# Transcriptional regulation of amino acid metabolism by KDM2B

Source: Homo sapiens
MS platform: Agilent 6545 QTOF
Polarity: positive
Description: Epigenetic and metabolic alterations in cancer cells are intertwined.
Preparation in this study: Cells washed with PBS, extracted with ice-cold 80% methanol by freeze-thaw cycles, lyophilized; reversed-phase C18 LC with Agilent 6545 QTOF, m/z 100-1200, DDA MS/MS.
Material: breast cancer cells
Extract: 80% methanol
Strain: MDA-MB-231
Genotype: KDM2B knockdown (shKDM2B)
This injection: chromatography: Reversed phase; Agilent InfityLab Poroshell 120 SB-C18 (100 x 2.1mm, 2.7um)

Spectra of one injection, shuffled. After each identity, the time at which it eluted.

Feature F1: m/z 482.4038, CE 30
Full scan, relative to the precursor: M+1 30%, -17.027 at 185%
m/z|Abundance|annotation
57.0709|5|C4H9+
71.0863|5|C5H11+
83.0862|2|
85.1017|3|
89.0605|100|
95.0863|2|
109.1013|3|
133.0864|74|
134.0896|3|
177.1130|17|
195.1223|4|
239.1497|4|
283.1730|14|
409.2797|11|
Result: C25H56NO7+; most likely C25H52O7 as [M+NH4]+. No structure assigned. (p = 0.95). Retention time: 1061 s.
Candidates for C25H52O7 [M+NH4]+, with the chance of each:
- CCCCCCCCCCCCCOCCOCCOCCOCCOCCOCCO (0.30)
- CC(C)CCCCCCCCCCOCCOCCOCCOCCOCCOCCO (0.09)
- other (0.61)

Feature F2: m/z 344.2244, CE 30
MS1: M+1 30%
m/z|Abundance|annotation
57.0709|54|C4H9+
69.0707|34|C5H9+
71.0863|48|C5H11+
83.0862|45|C6H11+
89.0604|100|
93.0375|39|C3H9OS+
95.0863|47|C7H11+
97.1017|45|C7H13+
109.1014|38|C8H13+
111.0111|31|C2H7O3S+
117.0737|66|C6H13S+
123.1166|30|C9H15+
133.0864|55|
240.2335|91|C15H30NO+
Result: The ion is C18H34NO3S+. (p = 0.90). Retention time: 1077 s.

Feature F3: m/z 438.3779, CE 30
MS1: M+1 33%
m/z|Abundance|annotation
57.0709|9|C4H9+
69.0706|5|C5H9+
71.0863|9|C5H11+
83.0861|4|
85.1016|7|C6H13+
89.0604|100|
95.0864|4|C7H11+
97.1019|3|
109.1014|5|C8H13+
133.0865|80|
151.0962|7|C6H15O4+
177.1111|11|
195.1219|7|
239.1494|33|C10H23O6+
Result: C23H52NO6+; most likely C23H48O6 as [M+NH4]+. No structure assigned. (p = 0.94). Retention time: 1061 s.
Candidates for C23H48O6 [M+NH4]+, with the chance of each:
- 2-[2-[2-[2-(2-tridecoxyethoxy)ethoxy]ethoxy]ethoxy]ethanol, CCCCCCCCCCCCCOCCOCCOCCOCCOCCO (0.22)
- CCCCCCCCCCCC(C)OCCOCCOCCOCCOCCO (in silico) (0.05)
- other (0.73)

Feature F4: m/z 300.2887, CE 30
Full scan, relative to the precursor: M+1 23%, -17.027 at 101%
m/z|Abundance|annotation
57.0709|17|C4H9+
62.0610|100|C2H8NO+
69.0707|12|C5H9+
71.0864|12|C5H11+
81.0708|11|C6H9+
83.0862|12|C6H11+
85.1018|8|C6H13+
95.0863|15|C7H11+
97.1018|9|C7H13+
109.1013|11|C8H13+
253.2516|10|
282.2801|17|C18H36NO+ (loss of H2O)
283.2622|14|
300.2907|11|C18H38NO2+ precursor
Result: Fragments are those of a N-acylethanolamine. Mass fits NAE 16:0, C18H37NO2, as [M+H]+. Retention time: 1064 s.

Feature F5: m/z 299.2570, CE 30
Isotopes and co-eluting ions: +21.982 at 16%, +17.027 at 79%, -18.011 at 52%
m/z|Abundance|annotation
55.0552|33|C4H7+
57.0708|41|C4H9+
67.0551|26|C5H7+
69.0706|93|C5H9+
71.0862|33|C5H11+
81.0706|59|C6H9+
83.0861|100|C6H11+
95.0861|75|C7H11+
97.1015|91|C7H13+
109.1012|48|C8H13+
111.1174|33|C8H15+
133.1009|36|C10H13+
147.1174|30|C11H15+
282.2794|33|
Result: The ion is C18H35O3+. (p = 1.00). Retention time: 1074 s.

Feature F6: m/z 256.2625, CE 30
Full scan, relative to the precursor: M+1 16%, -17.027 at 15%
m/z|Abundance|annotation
57.0709|2|C4H9+
69.0707|2|C5H9+
71.0863|1|C5H11+
74.0608|1|C3H8NO+
81.0707|1|C6H9+
83.0862|2|C6H11+
88.0763|4|C4H10NO+
95.0863|2|C7H11+
97.1017|1|C7H13+
102.0915|3|C5H12NO+
109.1014|1|C8H13+
116.1066|1|C6H14NO+
121.1010|1|C9H13+
256.2638|100|C16H34NO+ precursor
Result: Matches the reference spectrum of Palmitamide. Formula C16H33NO, ion [M+H]+, structure CCCCCCCCCCCCCCCC(N)=O. In shorthand, FA 16:0 amide. Branching and double-bond position are not determined by this spectrum. Retention time: 1070 s.

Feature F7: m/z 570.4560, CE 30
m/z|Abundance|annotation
57.0709|2|
87.0449|3|
89.0604|100|C4H9O2+
133.0864|69|C6H13O3+
134.0895|2|
177.1131|14|C8H17O4+
199.0449|2|
347.2773|6|
363.2713|3|
419.3353|2|
Result: C29H64NO9+; most likely C29H60O9 as [M+NH4]+. No structure assigned. Likely class: Organooxygen compounds. (p = 0.95). Retention time: 1062 s.
Candidates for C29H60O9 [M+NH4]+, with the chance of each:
- CCCCCCCCCCCC(C)OCCOCCOCCOCCOCCOCCOCCOCCO (0.26)
- CCCCCCCCCCCCCOCCOCCOCCOCCOCCOCCOCCOCCO (0.14)
- CCCCCCCCCCC(CC)OCCOCCOCCOCCOCCOCCOCCOCCO (in silico) (0.04)
- CCCCCCC(CCCCCC)OCCOCCOCCOCCOCCOCCOCCOCCO (in silico) (0.03)
- other (0.53)

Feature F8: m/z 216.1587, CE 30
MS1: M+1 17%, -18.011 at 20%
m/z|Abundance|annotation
57.0709|25|C4H9+
67.0551|18|C5H7+
69.0707|88|C5H9+
81.0707|33|C6H9+
83.0862|37|C6H11+
85.0654|23|C5H9O+
93.0707|18|C7H9+
95.0862|38|C7H11+
97.0655|29|C6H9O+
107.0861|23|C8H11+
135.1176|98|C10H15+ (loss of CH7NO3)
153.1279|100|C10H17O+ (loss of CH5NO2)
171.1495|20|
198.1842|19|
Result: C11H22NO3+; most likely C11H18O3 as [M+NH4]+. No structure assigned. (p = 0.87). Retention time: 1078 s.

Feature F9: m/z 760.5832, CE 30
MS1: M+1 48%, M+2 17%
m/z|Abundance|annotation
86.0970|5|C5H12N+
184.0746|100|C5H15NO4P+
185.0761|3|
Result: Fragments are those of a phosphatidylcholine. Mass fits PC 34:1, C42H82NO8P, as [M+H]+. Sum composition; the individual chains are not resolved. Retention time: 1081 s.

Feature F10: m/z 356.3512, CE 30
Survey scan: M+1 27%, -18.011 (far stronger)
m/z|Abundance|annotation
57.0709|74|C4H9+
69.0707|55|C5H9+
71.0863|64|C5H11+
81.0707|55|C6H9+
83.0862|90|C6H11+
85.1019|42|C6H13+
95.0863|75|C7H11+
97.1017|100|C7H13+
109.1012|55|C8H13+
111.1176|52|C8H15+
135.1174|52|C10H15+
303.3034|57|
321.3129|50|
338.3432|88|C22H44NO+ (loss of H2O)
Result: C22H46NO2+; most likely C22H45NO2 as [M+H]+. No structure assigned. (p = 0.90). Retention time: 1071 s.

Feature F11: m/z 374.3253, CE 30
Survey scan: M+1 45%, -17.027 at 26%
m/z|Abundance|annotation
57.0709|35|C4H9+
69.0707|8|C5H9+
71.0863|5|C5H11+
83.0862|4|C6H11+
85.1018|4|C6H13+
95.0863|3|
99.1173|4|C7H15+
109.0322|25|
113.0967|4|
121.1011|3|
125.0263|5|
145.1226|4|C8H17O2+
213.1852|100|C13H25O2+
214.1897|8|
Result: C21H44NO4+; most likely C21H40O4 as [M+NH4]+. No structure assigned. (p = 0.99). Retention time: 1111 s.
Candidates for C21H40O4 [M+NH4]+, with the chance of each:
- CCCCC(CC)C(=O)OCC(C)(C)COC(=O)C(CC)CCCC (0.24)
- 1-(2-ethylhexanoyloxy)pentyl 2-ethylhexanoate, CCCCC(OC(=O)C(CC)CCCC)OC(=O)C(CC)CCCC (0.05)
- CCCC(CCC)C(=O)OCC(C)(C)COC(=O)C(CCC)CCC (in silico) (0.03)
- other (0.68)

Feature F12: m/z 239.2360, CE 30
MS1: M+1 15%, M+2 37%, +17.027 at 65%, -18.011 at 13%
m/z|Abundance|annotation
55.0551|8|C4H7+
57.0709|100|C4H9+
67.0551|21|C5H7+
69.0707|19|C5H9+
71.0863|78|C5H11+
81.0706|32|C6H9+
83.0862|25|C6H11+
85.1017|42|C6H13+
95.0862|57|C7H11+
97.1016|12|C7H13+
105.0337|5|
109.1013|25|C8H13+
123.1167|8|C9H15+
163.0751|6|
Result: The ion is C16H31O+. (p = 1.00). Retention time: 1084 s.

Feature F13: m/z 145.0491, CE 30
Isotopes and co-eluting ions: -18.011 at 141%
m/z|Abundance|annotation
71.0499|44|C4H7O+ (loss of C2H2O3)
77.8946|27|
99.0443|100|C5H7O2+ (loss of CH2O2)
116.9717|36|
118.9670|63|
127.0392|38|C6H7O3+ (loss of H2O)
141.9473|29|
145.0513|33|C6H9O4+ precursor
Result: The ion is C6H9O4+. (p = 1.00). Retention time: 1218 s.

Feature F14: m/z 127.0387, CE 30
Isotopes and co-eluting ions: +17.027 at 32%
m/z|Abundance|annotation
53.0394|3|C4H5+ (loss of C2H2O3)
55.0187|5|C3H3O+ (loss of C3H4O2)
81.0347|6|C5H5O+ (loss of CH2O2)
82.0656|7|
83.0862|8|
85.0511|5|
100.0760|4|
109.0290|11|C6H5O2+ (loss of H2O)
127.0391|100|C6H7O3+ precursor
Result: The ion is C6H7O3+. (p = 1.00). Retention time: 1226 s.

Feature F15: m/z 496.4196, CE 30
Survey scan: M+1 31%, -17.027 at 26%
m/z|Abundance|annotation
57.0709|9|C4H9+
71.0863|3|
85.1019|2|
89.0605|100|
133.0865|69|
134.0896|2|
177.1111|16|
195.1220|5|
239.1497|4|C10H23O6+
283.1736|14|
Result: C26H58NO7+; most likely C26H54O7 as [M+NH4]+. No structure assigned. (p = 0.90). Retention time: 1097 s.
Candidates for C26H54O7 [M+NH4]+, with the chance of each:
- 3,6,9,12,15,18-Hexaoxadotriacontan-1-ol, CCCCCCCCCCCCCCOCCOCCOCCOCCOCCOCCO (0.30)
- CCCCCCCCCCCCC(C)OCCOCCOCCOCCOCCOCCO (in silico) (0.07)
- other (0.63)

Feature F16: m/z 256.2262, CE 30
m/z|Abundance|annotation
57.0706|37|C4H9+
67.0546|29|C5H7+
69.0708|85|C5H9+
81.0708|73|C6H9+
83.0861|77|C6H11+
88.0762|29|C4H10NO+
95.0863|100|C7H11+
97.1018|98|C7H13+
109.1015|50|C8H13+
111.1181|48|C8H15+
121.1009|55|C9H13+
123.1166|41|C9H15+
147.1161|27|
203.1806|41|
Result: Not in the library, but it fragments like FA 14:1 offset by +29.0265 = +CH3N. That gives C15H29NO2 ([M+H]+). Treat the relationship as a lead only. Retention time: 1087 s.

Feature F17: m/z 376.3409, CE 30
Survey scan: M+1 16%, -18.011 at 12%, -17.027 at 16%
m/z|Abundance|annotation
57.0708|15|C4H9+
71.0863|18|C5H11+
81.0707|10|C6H9+
83.0862|12|C6H11+
85.1018|8|C6H13+
95.0864|16|C7H11+
97.1017|11|C7H13+
109.0321|78|
111.1176|7|C8H15+
123.1166|11|C9H15+
125.0267|13|
133.0676|7|
138.0913|100|
341.3017|13|
Result: The ion is C21H46NO4+. (p = 1.00). Retention time: 1083 s.

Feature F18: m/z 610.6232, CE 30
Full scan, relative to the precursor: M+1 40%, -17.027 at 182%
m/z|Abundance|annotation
74.0971|37|C4H12N+
95.0863|5|C7H11+
109.1014|5|C8H13+
281.2935|42|
282.2798|100|C18H36NO+
283.2838|10|
299.3060|56|C18H39N2O+
300.3105|5|
309.3242|37|
310.3113|99|C20H40NO+
311.3138|12|
327.3393|47|C20H43N2O+
328.3415|6|
499.2370|6|
Result: The ion is C38H80N3O2+. This ion alone may not settle the call. (p = 0.98). Retention time: 1084 s.

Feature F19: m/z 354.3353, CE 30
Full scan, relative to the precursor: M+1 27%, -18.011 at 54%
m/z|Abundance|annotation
57.0709|53|C4H9+
67.0552|26|C5H7+
69.0707|73|C5H9+
71.0862|44|C5H11+
81.0707|58|C6H9+
83.0862|100|C6H11+
85.1019|30|C6H13+
95.0861|70|C7H11+
97.1016|98|C7H13+
109.1014|58|C8H13+
111.1176|59|C8H15+
121.1011|26|C9H13+
123.1166|36|C9H15+
319.3003|32|C22H39O+ (loss of H2O + NH3)
Result: The ion is C22H44NO2+. (p = 1.00). Retention time: 1090 s.

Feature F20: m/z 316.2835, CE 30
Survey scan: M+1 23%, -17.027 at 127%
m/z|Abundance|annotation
57.0709|100|C4H9+
61.0112|23|
69.0706|48|C5H9+
71.0862|85|C5H11+
75.0270|28|
81.0707|27|C6H9+
83.0861|63|C6H11+
85.1017|46|C6H13+
95.0862|33|C7H11+
97.1016|56|C7H13+
109.1013|28|C8H13+
111.1174|30|C8H15+
117.0736|30|
245.2256|29|
Result: C18H38NO3+; most likely C18H34O3 as [M+NH4]+. No structure assigned. (p = 0.94). Retention time: 1074 s.

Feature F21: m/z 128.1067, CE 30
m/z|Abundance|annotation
57.0455|20|
63.0131|20|
69.0021|18|
82.0656|100|C5H8N+ (loss of C2H6O)
83.0862|63|C6H11+ (loss of CH3NO)
100.0760|37|C5H10NO+ (loss of C2H4)
113.9641|43|
115.0542|21|
117.1567|26|
Result: C7H14NO+; most likely C7H13NO as [M+H]+. No structure assigned. (p = 0.95). Retention time: 1199 s.
Candidates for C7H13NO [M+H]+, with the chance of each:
- N-Cyclohexylformamide, O=CNC1CCCCC1 (0.30)
- Cyclohexanecarboxamide, NC(=O)C1CCCCC1 (0.07)
- other (0.63)

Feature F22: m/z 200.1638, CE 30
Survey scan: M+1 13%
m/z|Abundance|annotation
67.0551|37|C5H7+
69.0706|25|C5H9+
71.0499|33|C4H7O+
73.0407|15|
74.0971|23|C4H12N+
81.0706|100|C6H9+
85.0652|71|C5H9O+
95.0861|87|C7H11+
121.1008|14|C9H13+ (loss of C2H9NO2)
123.1164|23|C9H15+ (loss of C2H7NO2)
137.1329|17|C10H17+ (loss of CH5NO2)
147.1175|69|C11H15+ (loss of 2 H2O + NH3)
165.1267|60|
183.1375|36|
Result: The ion is C11H22NO2+. (p = 0.96). Retention time: 1079 s.
